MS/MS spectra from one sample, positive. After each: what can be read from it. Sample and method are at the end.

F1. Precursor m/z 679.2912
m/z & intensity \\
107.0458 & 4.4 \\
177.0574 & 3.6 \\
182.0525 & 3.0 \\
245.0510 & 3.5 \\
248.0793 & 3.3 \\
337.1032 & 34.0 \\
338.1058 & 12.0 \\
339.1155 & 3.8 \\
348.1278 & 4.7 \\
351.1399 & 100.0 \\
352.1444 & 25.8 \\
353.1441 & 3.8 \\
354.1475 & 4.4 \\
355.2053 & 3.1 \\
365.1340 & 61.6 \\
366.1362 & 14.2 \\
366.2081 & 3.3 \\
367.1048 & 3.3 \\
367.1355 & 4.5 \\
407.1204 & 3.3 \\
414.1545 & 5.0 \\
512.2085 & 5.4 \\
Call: C32H48NaO14+; most likely C16H24O7 as [2M+Na]+. No structure assigned. Another ion of the same compound would help confirm this. Estimated probability 0.93. Retention time: 2.5 min.
Peak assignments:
  107.0458 C5H8NaO+

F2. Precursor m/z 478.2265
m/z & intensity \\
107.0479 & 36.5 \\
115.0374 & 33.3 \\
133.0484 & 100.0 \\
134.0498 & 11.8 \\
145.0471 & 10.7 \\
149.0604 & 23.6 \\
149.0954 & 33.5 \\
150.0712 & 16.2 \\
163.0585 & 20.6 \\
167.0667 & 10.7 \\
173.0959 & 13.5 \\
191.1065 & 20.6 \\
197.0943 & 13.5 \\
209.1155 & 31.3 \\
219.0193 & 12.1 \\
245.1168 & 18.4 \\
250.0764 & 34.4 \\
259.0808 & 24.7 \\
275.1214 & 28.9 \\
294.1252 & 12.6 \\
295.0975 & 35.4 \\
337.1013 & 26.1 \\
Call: Ion formula C21H36NO11+; adduct and structure open. Likely class: Fatty Acyls. Estimated probability 1.00. Retention time: 2.5 min.
Peak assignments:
  107.0479 C7H7O+
  115.0374 C5H7O3+
  133.0484 C5H9O4+
  145.0471 C6H9O4+
  149.0604 C9H9O2+
  149.0954 C10H13O+
  163.0585 C6H11O5+
  173.0959 C12H13O+
  191.1065 C12H15O2+
  197.0943 C14H13O+
  209.1155 C12H17O3+
  245.1168 C15H17O3+
  259.0808 C11H15O7+
  295.0975 C11H19O9+

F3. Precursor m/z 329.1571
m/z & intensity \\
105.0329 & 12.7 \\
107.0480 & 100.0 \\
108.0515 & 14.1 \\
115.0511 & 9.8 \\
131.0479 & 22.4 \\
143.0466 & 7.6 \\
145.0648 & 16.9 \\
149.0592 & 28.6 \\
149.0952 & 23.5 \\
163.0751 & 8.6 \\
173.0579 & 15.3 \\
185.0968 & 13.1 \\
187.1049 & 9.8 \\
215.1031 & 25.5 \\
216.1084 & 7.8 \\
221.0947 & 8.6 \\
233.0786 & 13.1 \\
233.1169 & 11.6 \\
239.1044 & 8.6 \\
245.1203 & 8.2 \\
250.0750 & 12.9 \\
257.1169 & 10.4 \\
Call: C16H25O7+; most likely C16H24O7 as [M+H]+. No structure assigned. Estimated probability 0.94. Retention time: 2.5 min.
Peak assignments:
  105.0329 C7H5O+
  107.0480 C7H7O+
  131.0479 C9H7O+
  143.0466 C10H7O+
  145.0648 C10H9O+
  149.0592 C9H9O2+
  149.0952 C10H13O+
  163.0751 C10H11O2+
  173.0579 C11H9O2+
  185.0968 C13H13O+
  215.1031 C14H15O2+
  233.0786 C13H13O4+ (C3H12O3 lost)
  233.1169 C14H17O3+ (C2H8O4 lost)
  239.1044 C16H15O2+ (H10O5 lost)
  257.1169 C16H17O3+ (H8O4 lost)
Chance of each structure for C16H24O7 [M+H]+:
  Rhododendrin, CC(CCc1ccc(O)cc1)OC1OC(CO)C(O)C(O)C1O, p=0.47
  CC(O)CCc1ccc(OC2OC(CO)C(O)C(O)C2O)cc1, p=0.10
  not listed, p=0.43

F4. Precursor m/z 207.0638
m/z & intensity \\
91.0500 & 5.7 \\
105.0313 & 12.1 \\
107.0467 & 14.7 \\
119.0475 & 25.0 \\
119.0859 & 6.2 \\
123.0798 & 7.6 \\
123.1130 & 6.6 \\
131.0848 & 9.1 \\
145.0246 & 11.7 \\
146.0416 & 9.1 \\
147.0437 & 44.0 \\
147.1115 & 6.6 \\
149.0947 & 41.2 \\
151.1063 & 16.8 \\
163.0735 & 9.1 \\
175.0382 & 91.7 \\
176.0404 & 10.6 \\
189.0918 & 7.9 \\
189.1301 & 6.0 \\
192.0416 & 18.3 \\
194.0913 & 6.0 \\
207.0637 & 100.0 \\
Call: Ion formula C11H11O4+; adduct and structure open. Estimated probability 0.98. Retention time: 2.8 min.
Peak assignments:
  105.0313 C7H5O+
  107.0467 C7H7O+
  119.0475 C8H7O+ (C3H4O3 lost)
  119.0859 C9H11+ (C2O4 lost)
  123.0798 C8H11O+ (C3O3 lost)
  147.0437 C9H7O2+ (C2H4O2 lost)
  163.0735 C10H11O2+ (CO2 lost)
  175.0382 C10H7O3+ (CH4O lost)
  207.0637 C11H11O4+ (precursor)

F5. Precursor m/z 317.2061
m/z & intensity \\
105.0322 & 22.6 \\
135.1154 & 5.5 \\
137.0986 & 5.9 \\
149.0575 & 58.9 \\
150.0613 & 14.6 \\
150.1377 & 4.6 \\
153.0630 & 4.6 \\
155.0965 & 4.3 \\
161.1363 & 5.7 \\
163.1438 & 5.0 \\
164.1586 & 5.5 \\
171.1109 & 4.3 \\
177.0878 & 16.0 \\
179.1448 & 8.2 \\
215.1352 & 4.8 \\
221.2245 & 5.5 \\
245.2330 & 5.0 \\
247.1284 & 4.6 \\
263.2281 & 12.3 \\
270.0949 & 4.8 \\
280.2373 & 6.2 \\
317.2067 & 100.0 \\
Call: Ion formula C18H30NaO3+; adduct and structure open. Another ion of the same compound would help confirm this. Estimated probability 0.92. Retention time: 6.2 min.
Peak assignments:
  177.0878 C9H14NaO2+
  247.1284 C13H20NaO3+ (C5H10 lost)
  317.2067 C18H30NaO3+ (precursor)

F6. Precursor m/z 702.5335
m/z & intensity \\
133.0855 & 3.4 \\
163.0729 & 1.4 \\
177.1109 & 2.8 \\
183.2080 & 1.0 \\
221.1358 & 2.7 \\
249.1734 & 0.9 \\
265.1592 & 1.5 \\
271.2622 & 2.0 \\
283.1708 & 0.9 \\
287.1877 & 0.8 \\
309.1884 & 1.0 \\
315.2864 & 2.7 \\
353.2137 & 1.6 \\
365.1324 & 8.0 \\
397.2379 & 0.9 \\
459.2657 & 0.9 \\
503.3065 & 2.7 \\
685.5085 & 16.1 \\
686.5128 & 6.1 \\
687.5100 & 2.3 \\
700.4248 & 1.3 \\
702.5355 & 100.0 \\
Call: C35H76NO12+; most likely C35H72O12 as [M+NH4]+. No structure assigned. Estimated probability 0.91. Retention time: 6.6 min.
Peak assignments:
  133.0855 C6H13O3+
  163.0729 C10H11O2+
  177.1109 C8H17O4+
  183.2080 C13H27+
  221.1358 C10H21O5+
  265.1592 C19H21O+
  271.2622 C17H35O2+
  309.1884 C14H29O7+
  315.2864 C19H39O3+
  353.2137 C16H33O8+
  503.3065 C22H47O12+
  685.5085 C35H73O12+ (NH3 lost)
  702.5355 C35H76NO12+ (precursor)
Chance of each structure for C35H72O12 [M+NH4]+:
  CCCCCCCCCCCCCOCCOCCOCCOCCOCCOCCOCCOCCOCCOCCOCCO, p=0.30
  CC(C)CCCCCCCCCCOCCOCCOCCOCCOCCOCCOCCOCCOCCOCCOCCO, p=0.06
  not listed, p=0.64

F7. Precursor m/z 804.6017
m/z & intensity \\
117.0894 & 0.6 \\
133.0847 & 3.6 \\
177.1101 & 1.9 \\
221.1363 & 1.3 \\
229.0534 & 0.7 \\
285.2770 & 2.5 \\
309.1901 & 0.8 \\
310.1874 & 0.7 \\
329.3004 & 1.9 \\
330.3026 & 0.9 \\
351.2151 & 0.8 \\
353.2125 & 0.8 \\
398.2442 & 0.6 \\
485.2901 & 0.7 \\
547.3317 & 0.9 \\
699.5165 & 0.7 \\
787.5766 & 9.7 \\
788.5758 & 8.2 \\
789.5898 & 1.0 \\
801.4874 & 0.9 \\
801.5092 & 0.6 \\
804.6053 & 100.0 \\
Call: Ion formula C40H86NO14+; adduct and structure open. Likely class: Organooxygen compounds. Estimated probability 0.95. Retention time: 7.2 min.
Peak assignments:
  117.0894 C6H13O2+
  133.0847 C6H13O3+
  177.1101 C8H17O4+
  221.1363 C10H21O5+
  229.0534 C6H13O9+
  285.2770 C18H37O2+
  309.1901 C14H29O7+
  310.1874 C13H28NO7+
  329.3004 C20H41O3+
  351.2151 C20H31O5+
  547.3317 C24H51O13+
  699.5165 C36H75O12+
  787.5766 C40H83O14+ (NH3 lost)
  788.5758 C39H82NO14+ (CH4 lost)
  804.6053 C40H86NO14+ (precursor)

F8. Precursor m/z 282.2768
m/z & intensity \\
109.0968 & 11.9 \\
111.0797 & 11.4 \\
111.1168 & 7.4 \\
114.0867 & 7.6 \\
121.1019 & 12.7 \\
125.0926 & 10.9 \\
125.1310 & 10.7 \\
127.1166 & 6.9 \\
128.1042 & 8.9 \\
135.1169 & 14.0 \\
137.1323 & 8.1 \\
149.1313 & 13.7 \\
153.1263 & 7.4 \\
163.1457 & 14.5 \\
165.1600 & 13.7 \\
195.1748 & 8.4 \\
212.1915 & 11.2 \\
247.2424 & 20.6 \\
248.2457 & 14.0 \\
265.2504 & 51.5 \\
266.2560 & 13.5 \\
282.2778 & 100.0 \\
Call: Ion formula C18H36NO+; adduct and structure open. Estimated probability 0.98. Retention time: 7.2 min.
Peak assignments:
  111.0797 C7H11O+
  111.1168 C8H15+
  121.1019 C9H13+
  125.1310 C9H17+
  135.1169 C10H15+
  137.1323 C10H17+
  149.1313 C11H17+
  153.1263 C10H17O+
  195.1748 C13H23O+ (C5H13N lost)
  247.2424 C18H31+ (H2O + NH3 lost)
  265.2504 C18H33O+ (NH3 lost)
  282.2778 C18H36NO+ (precursor)

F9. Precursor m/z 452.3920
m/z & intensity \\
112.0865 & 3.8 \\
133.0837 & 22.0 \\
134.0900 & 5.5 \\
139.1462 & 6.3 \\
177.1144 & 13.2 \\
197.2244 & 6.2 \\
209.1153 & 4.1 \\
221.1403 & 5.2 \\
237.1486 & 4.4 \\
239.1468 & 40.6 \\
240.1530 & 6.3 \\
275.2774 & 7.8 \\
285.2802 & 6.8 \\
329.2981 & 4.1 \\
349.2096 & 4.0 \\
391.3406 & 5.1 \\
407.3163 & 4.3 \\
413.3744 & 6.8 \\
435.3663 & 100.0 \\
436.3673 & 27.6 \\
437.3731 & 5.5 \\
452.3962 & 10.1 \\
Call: C24H54NO6+; most likely C24H50O6 as [M+NH4]+. No structure assigned. Likely class: Organooxygen compounds. Estimated probability 0.94. Retention time: 7.4 min.
Peak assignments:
  139.1462 C10H19+
  197.2244 C14H29+
  239.1468 C10H23O6+
  391.3406 C22H47O5+ (C2H7NO lost)
  435.3663 C24H51O6+ (NH3 lost)
  452.3962 C24H54NO6+ (precursor)
Chance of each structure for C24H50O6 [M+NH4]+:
  CCCCCCCCCCCCCCOCCOCCOCCOCCOCCO, p=0.52
  not listed, p=0.48

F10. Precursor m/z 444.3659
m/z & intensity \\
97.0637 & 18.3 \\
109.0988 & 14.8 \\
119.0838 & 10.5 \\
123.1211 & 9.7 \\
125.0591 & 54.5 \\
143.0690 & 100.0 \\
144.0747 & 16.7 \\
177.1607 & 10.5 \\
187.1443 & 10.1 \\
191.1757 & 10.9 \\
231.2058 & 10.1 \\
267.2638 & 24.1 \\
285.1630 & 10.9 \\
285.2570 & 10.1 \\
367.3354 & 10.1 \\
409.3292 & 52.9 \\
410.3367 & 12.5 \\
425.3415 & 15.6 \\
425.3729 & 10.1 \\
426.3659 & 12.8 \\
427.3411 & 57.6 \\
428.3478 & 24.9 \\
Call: C25H50NO5+; most likely C25H46O5 as [M+NH4]+. No structure assigned. Likely class: Fatty Acyls. Estimated probability 0.91. Retention time: 8.3 min.
Peak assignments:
  97.0637 C6H9O+
  109.0988 C8H13+
  119.0838 C9H11+
  125.0591 C7H9O2+
  143.0690 C7H11O3+
  177.1607 C13H21+
  267.2638 C18H35O+
  409.3292 C25H45O4+ (H2O + NH3 lost)
  427.3411 C25H47O5+ (NH3 lost)

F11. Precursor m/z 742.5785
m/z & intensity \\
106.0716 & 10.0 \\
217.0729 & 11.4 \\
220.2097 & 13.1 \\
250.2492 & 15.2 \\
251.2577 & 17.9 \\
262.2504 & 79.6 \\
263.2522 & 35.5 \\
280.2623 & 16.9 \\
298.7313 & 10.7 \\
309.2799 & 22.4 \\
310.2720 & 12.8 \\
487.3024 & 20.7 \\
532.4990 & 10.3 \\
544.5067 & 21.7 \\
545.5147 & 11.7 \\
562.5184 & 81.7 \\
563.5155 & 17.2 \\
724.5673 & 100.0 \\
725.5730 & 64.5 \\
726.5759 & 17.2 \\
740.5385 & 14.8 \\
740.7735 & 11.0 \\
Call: C42H80NO9+; most likely C42H79NO9 as [M+H]+. No structure assigned. Likely class: Sphingolipids. Estimated probability 0.92. Retention time: 9.2 min.
Peak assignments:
  250.2492 C17H32N+
  262.2504 C18H32N+
  280.2623 C18H34NO+
  309.2799 C20H37O2+
  310.2720 C19H36NO2+
  544.5067 C36H66NO2+
  545.5147 C33H69O5+
  562.5184 C36H68NO3+
  563.5155 C40H67O+
  724.5673 C42H78NO8+ (H2O lost)

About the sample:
Species: Homo sapiens
MS platform: maXis
Sample metadata: material: skin swab
Project: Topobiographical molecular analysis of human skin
